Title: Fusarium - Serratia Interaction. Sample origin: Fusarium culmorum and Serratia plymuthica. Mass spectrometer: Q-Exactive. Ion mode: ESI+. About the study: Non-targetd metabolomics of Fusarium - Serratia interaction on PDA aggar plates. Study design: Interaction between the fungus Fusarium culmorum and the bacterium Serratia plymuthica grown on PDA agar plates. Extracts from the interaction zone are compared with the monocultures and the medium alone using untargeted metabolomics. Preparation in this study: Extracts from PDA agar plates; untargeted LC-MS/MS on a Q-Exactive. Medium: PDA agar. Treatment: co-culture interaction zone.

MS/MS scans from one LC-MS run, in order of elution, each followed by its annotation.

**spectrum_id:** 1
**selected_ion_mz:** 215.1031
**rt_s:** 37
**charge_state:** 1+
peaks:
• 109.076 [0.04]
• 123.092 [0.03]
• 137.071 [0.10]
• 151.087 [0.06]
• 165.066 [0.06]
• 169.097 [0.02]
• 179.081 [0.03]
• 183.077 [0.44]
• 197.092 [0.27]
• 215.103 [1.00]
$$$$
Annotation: Ion C9H15N2O4+, likely [M+H]+ of C9H14N2O4; structure open. Estimated probability 0.98.

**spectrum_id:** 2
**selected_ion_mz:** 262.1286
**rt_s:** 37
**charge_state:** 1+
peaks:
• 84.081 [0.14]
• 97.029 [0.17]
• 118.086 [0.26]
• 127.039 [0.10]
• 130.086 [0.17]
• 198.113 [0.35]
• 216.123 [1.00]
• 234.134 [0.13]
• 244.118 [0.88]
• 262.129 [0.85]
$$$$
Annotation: The ion is C11H20NO6+. Class: Carboxylic acids and derivatives. Estimated probability 1.00.

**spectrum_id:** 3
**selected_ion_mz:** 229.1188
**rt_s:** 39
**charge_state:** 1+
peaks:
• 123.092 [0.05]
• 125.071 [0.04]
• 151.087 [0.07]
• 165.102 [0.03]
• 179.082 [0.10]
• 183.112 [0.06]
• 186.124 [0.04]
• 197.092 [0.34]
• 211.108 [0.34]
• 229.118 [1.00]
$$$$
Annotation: Ion C10H17N2O4+, likely [M+H]+ of C10H16N2O4; structure open. Estimated probability 0.82.
